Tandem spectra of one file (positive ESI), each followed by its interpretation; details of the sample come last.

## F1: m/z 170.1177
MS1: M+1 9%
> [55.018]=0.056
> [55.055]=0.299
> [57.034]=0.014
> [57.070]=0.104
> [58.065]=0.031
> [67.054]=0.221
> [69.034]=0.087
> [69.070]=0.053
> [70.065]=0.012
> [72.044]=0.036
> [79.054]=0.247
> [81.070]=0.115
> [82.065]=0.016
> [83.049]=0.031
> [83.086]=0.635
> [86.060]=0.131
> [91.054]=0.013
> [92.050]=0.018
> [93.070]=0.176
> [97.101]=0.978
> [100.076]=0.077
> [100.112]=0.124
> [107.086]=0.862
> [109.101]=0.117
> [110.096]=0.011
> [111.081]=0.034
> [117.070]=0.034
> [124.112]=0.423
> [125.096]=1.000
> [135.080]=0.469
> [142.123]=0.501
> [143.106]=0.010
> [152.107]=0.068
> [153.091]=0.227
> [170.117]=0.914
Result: Composition C9H16NO2+; not identified further. Confidence 1.00. Observed at 4 s. CE 30.
Assigned peaks: 55.018 = C3H3O+ | 55.055 = C4H7+ | 57.070 = C4H9+ | 67.054 = C5H7+ | 69.034 = C4H5O+ | 69.070 = C5H9+ | 79.054 = C6H7+ | 81.070 = C6H9+ | 83.086 = C6H11+ | 86.060 = C4H8NO+ | 93.070 = C7H9+ | 97.101 = C7H13+ | 100.076 = C5H10NO+ | 100.112 = C6H14N+ | 107.086 = C8H11+ | 109.101 = C8H13+ | 124.112 = C8H14N+ | 125.096 = C8H13O+ | 135.080 = C9H11O+ | 142.123 = C8H16NO+ | 152.107 = C9H14NO+ | 153.091 = C9H13O2+ | 170.117 = C9H16NO2+ precursor

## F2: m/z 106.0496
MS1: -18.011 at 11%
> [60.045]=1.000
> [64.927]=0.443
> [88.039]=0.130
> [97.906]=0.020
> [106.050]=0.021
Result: Likely formula C3H7NO3 ([M+H]+, ion C3H8NO3+). Class: Carboxylic acids and derivatives. Confidence 0.99. Observed at 1 s. CE 30.
Assigned peaks: 60.045 = C2H6NO+ | 88.039 = C3H6NO2+ | 106.050 = C3H8NO3+ precursor
Ranked candidates for C3H7NO3 [M+H]+: SERINE, NC(CO)C(=O)O: 0.41 | something else: 0.59

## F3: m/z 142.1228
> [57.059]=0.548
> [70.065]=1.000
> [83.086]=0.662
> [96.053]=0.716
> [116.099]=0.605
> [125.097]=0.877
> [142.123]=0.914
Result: Composition C8H16NO+; not identified further. Confidence 0.99. Observed at 6 s. CE 30.
Assigned peaks: 70.065 = C4H8N+ | 83.086 = C6H11+ | 125.097 = C8H13O+ | 142.123 = C8H16NO+ precursor

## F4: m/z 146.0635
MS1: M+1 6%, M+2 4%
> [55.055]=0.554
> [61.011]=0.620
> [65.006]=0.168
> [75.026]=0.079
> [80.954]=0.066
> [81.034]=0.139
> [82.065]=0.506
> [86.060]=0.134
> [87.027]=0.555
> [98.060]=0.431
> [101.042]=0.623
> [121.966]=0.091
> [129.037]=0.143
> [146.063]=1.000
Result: Composition C6H12NOS+; not identified further. Class: Sulfoxides. Confidence 1.00. Observed at 4 s. CE 30.
Assigned peaks: 55.055 = C4H7+ | 61.011 = C2H5S+ | 65.006 = CH5OS+ | 75.026 = C3H7S+ | 81.034 = C5H5O+ | 82.065 = C5H8N+ | 86.060 = C4H8NO+ | 87.027 = C4H7S+ | 98.060 = C5H8NO+ | 101.042 = C5H9S+ | 129.037 = C6H9OS+ | 146.063 = C6H12NOS+ precursor

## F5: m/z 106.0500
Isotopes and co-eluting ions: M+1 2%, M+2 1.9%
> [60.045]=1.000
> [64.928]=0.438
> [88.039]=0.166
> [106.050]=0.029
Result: Likely formula C3H7NO3 ([M+H]+, ion C3H8NO3+). Class: Carboxylic acids and derivatives. Confidence 0.99. Observed at 5 s. CE 30.
Assigned peaks: 60.045 = C2H6NO+ | 88.039 = C3H6NO2+ | 106.050 = C3H8NO3+ precursor
Ranked candidates for C3H7NO3 [M+H]+: SERINE, NC(CO)C(=O)O: 0.41 | something else: 0.59

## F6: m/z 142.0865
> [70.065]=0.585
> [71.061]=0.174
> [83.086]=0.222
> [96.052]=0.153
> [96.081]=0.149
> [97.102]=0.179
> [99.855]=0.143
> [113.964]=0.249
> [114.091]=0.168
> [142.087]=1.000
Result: Composition C7H12NO2+; not identified further. Confidence 1.00. Observed at 4 s. CE 30.
Assigned peaks: 70.065 = C4H8N+ | 83.086 = C6H11+ | 96.081 = C6H10N+ | 114.091 = C6H12NO+ | 142.087 = C7H12NO2+ precursor
Ranked candidates for C7H13NO3 [M+H-H2O]+: 1-(1-hydroxyethyl)pyrrolidine-2-carboxylic acid, CC(O)N1CCCC1C(=O)O: 0.19 | something else: 0.81

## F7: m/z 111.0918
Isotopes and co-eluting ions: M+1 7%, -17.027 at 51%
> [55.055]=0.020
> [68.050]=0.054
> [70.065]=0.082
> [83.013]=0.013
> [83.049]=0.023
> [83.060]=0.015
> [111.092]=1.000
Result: Composition C6H11N2+; not identified further. Confidence 1.00. Observed at 5 s. CE 30.
Assigned peaks: 55.055 = C4H7+ | 68.050 = C4H6N+ | 70.065 = C4H8N+ | 83.060 = C4H7N2+ | 111.092 = C6H11N2+ precursor

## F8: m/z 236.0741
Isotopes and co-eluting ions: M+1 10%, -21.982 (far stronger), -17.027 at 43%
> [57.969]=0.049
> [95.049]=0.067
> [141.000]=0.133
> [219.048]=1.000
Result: Diphenylsulfone, O=S(=O)(c1ccccc1)c1ccccc1; C12H10O2S, [M+NH4]+. No standard was run. Class: Benzene and substituted derivatives. Confidence 0.95. Observed at 2 s. CE 30.
Assigned peaks: 95.049 = C6H7O+ | 141.000 = C6H5O2S+ from *S(=O)(=O)c1ccccc1 | 219.048 = C12H11O2S+
Ranked candidates for C12H10O2S [M+NH4]+: Diphenylsulfone, O=S(=O)(c1ccccc1)c1ccccc1: 0.95 | something else: 0.05

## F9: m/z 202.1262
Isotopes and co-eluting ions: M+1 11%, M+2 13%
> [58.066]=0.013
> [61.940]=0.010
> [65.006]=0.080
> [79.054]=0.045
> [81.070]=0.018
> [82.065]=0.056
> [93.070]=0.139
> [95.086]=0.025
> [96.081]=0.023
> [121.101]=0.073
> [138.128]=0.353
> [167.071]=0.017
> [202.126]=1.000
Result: Neutral formula C10H19NOS ([M+H]+); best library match 9-methanesulfinylnonanenitrile, SMILES CS(=O)CCCCCCCCC#N. Stereochemistry is not determined. (Sulfoxides). Observed at 9 s. CE 30.
Assigned peaks: 79.054 = C6H7+ | 81.070 = C6H9+ | 82.065 = C5H8N+ from *CCCCC#N | 93.070 = C7H9+ | 95.086 = C7H11+ | 96.081 = C6H10N+ from *CCCCCC#N | 121.101 = C9H13+ | 138.128 = C9H16N+ from *CCCCCCCCC#N | 202.126 = C10H20NOS+ precursor

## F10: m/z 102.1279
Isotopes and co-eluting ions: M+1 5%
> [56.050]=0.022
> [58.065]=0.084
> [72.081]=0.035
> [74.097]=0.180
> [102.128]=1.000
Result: Likely formula C6H15N ([M+H]+, ion C6H16N+). Class: Organonitrogen compounds. Confidence 0.92. Observed at 4 s. CE 30.
Assigned peaks: 58.065 = C3H8N+ | 72.081 = C4H10N+ | 74.097 = C4H12N+ | 102.128 = C6H16N+ precursor
Ranked candidates for C6H15N [M+H]+: Triethylamine, CCN(CC)CC: 0.45 | something else: 0.55

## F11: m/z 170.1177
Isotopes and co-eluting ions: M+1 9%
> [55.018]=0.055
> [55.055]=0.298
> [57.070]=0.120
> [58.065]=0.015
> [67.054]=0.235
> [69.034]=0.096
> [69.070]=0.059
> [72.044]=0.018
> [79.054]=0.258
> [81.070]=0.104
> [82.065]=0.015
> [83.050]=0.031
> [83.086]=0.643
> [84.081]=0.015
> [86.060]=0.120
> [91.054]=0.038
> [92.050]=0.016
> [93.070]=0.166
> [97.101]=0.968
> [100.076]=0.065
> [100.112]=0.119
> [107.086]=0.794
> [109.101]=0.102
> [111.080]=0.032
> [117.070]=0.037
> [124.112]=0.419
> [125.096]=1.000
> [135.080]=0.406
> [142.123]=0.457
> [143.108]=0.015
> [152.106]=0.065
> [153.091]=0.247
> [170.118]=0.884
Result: Composition C9H16NO2+; not identified further. Confidence 1.00. Observed at 8 s. CE 30.
Assigned peaks: 55.018 = C3H3O+ | 55.055 = C4H7+ | 57.070 = C4H9+ | 67.054 = C5H7+ | 69.034 = C4H5O+ | 69.070 = C5H9+ | 79.054 = C6H7+ | 81.070 = C6H9+ | 83.086 = C6H11+ | 86.060 = C4H8NO+ | 93.070 = C7H9+ | 97.101 = C7H13+ | 100.076 = C5H10NO+ | 100.112 = C6H14N+ | 107.086 = C8H11+ | 109.101 = C8H13+ | 124.112 = C8H14N+ | 125.096 = C8H13O+ | 135.080 = C9H11O+ | 142.123 = C8H16NO+ | 152.106 = C9H14NO+ | 153.091 = C9H13O2+ | 170.118 = C9H16NO2+ precursor

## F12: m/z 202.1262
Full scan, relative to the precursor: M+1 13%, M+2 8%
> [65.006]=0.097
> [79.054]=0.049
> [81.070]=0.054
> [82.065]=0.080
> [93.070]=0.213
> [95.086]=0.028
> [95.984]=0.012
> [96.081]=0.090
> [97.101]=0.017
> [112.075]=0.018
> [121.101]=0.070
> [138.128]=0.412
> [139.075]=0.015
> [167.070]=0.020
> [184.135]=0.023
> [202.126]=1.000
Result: Putatively 9-methanesulfinylnonanenitrile (C10H19NOS, [M+H]+): CS(=O)CCCCCCCCC#N Regioisomers cannot be ruled out by MS2. Belongs to Organosulfur compounds / Sulfoxides. Observed at 6 s. CE 30.
Assigned peaks: 79.054 = C6H7+ | 81.070 = C6H9+ | 82.065 = C5H8N+ from *CCCCC#N | 93.070 = C7H9+ | 95.086 = C7H11+ | 96.081 = C6H10N+ from *CCCCCC#N | 121.101 = C9H13+ | 138.128 = C9H16N+ from *CCCCCCCCC#N | 202.126 = C10H20NOS+ precursor

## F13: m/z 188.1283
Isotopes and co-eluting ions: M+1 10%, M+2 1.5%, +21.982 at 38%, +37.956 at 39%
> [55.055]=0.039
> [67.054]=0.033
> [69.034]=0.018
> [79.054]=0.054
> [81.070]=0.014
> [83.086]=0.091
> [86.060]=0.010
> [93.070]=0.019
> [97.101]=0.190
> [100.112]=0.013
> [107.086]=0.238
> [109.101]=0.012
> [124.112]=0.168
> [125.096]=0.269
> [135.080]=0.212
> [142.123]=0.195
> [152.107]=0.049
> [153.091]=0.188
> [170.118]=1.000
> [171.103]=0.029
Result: Likely formula C9H17NO3 ([M+H]+, ion C9H18NO3+). Class: Fatty Acyls. Confidence 0.98. Observed at 8 s. CE 30.
Assigned peaks: 79.054 = C6H7+ | 83.086 = C6H11+ | 97.101 = C7H13+ | 107.086 = C8H11+ | 124.112 = C8H14N+ | 125.096 = C8H13O+ | 135.080 = C9H11O+ | 142.123 = C8H16NO+ | 152.107 = C9H14NO+ | 153.091 = C9H13O2+ | 170.118 = C9H16NO2+
Ranked candidates for C9H17NO3 [M+H]+: 9-amino-9-oxononanoic acid, NC(=O)CCCCCCCC(=O)O: 0.35 | 8-amino-7-oxononanoic acid, CC(N)C(=O)CCCCCC(=O)O: 0.07 | 8-amino-2-methyl-8-oxooctanoic acid, CC(CCCCCC(N)=O)C(=O)O: 0.05 | something else: 0.53

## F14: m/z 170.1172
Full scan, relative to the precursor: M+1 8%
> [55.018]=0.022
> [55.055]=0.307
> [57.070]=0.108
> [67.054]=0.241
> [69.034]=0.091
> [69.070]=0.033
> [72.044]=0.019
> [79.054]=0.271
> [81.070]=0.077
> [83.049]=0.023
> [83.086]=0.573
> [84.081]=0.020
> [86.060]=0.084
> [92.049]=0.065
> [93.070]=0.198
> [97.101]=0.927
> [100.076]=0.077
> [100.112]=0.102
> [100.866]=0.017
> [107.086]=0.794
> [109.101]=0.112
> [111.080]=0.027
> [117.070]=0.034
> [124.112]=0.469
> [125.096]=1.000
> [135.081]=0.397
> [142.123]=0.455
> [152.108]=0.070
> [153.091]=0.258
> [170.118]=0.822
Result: Composition C9H16NO2+; not identified further. Confidence 1.00. Observed at 1 s. CE 30.
Assigned peaks: 55.055 = C4H7+ | 57.070 = C4H9+ | 67.054 = C5H7+ | 69.034 = C4H5O+ | 79.054 = C6H7+ | 81.070 = C6H9+ | 83.086 = C6H11+ | 86.060 = C4H8NO+ | 92.049 = C6H6N+ | 93.070 = C7H9+ | 97.101 = C7H13+ | 100.076 = C5H10NO+ | 100.112 = C6H14N+ | 107.086 = C8H11+ | 109.101 = C8H13+ | 124.112 = C8H14N+ | 125.096 = C8H13O+ | 135.081 = C9H11O+ | 142.123 = C8H16NO+ | 152.108 = C9H14NO+ | 153.091 = C9H13O2+ | 170.118 = C9H16NO2+ precursor
Ranked candidates for C9H17NO3 [M+H-H2O]+: 9-amino-9-oxononanoic acid, NC(=O)CCCCCCCC(=O)O: 0.10 | something else: 0.90

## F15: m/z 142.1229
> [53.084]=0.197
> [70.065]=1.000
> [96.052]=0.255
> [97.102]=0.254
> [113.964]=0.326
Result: Composition C8H16NO+; not identified further. Confidence 0.95. Observed at 3 s. CE 30.
Assigned peaks: 70.065 = C4H8N+ | 97.102 = C7H13+

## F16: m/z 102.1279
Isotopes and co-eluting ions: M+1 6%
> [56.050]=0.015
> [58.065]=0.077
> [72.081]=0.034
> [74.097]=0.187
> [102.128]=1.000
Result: Likely formula C6H15N ([M+H]+, ion C6H16N+). Class: Organonitrogen compounds. Confidence 0.92. Observed at 7 s. CE 30.
Assigned peaks: 58.065 = C3H8N+ | 72.081 = C4H10N+ | 74.097 = C4H12N+ | 102.128 = C6H16N+ precursor
Ranked candidates for C6H15N [M+H]+: Triethylamine, CCN(CC)CC: 0.45 | something else: 0.55

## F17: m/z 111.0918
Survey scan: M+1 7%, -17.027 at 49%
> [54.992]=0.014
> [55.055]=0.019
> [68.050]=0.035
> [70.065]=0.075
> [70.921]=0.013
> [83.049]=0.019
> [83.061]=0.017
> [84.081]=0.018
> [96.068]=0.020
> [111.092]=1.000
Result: Composition C6H11N2+; not identified further. Confidence 1.00. Observed at 2 s. CE 30.
Assigned peaks: 55.055 = C4H7+ | 68.050 = C4H6N+ | 70.065 = C4H8N+ | 83.061 = C4H7N2+ | 84.081 = C5H10N+ | 111.092 = C6H11N2+ precursor

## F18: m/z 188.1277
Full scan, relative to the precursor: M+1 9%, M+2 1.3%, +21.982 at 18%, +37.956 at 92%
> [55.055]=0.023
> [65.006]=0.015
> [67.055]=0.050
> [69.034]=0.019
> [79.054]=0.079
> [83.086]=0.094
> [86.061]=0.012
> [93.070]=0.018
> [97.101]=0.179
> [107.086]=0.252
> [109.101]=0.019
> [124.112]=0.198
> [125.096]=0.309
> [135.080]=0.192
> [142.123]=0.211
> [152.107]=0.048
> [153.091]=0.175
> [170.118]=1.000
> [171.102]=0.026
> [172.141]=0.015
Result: Likely formula C9H17NO3 ([M+H]+, ion C9H18NO3+). Class: Fatty Acyls. Confidence 0.98. Observed at 1 s. CE 30.
Assigned peaks: 67.055 = C5H7+ | 79.054 = C6H7+ | 83.086 = C6H11+ | 97.101 = C7H13+ | 107.086 = C8H11+ | 124.112 = C8H14N+ | 125.096 = C8H13O+ | 135.080 = C9H11O+ | 142.123 = C8H16NO+ | 152.107 = C9H14NO+ | 153.091 = C9H13O2+ | 170.118 = C9H16NO2+
Ranked candidates for C9H17NO3 [M+H]+: 9-amino-9-oxononanoic acid, NC(=O)CCCCCCCC(=O)O: 0.35 | 8-amino-7-oxononanoic acid, CC(N)C(=O)CCCCCC(=O)O: 0.07 | 8-amino-2-methyl-8-oxooctanoic acid, CC(CCCCCC(N)=O)C(=O)O: 0.05 | something else: 0.53

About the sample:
Sample origin: Arabidopsis thaliana
MS platform: Thermo Q Exactive HF hybrid Orbitrap
Material: plant tissue
Method: HILIC amide, positive mode
Dataset: Arabidopsis Nit1 knockout metabolomics
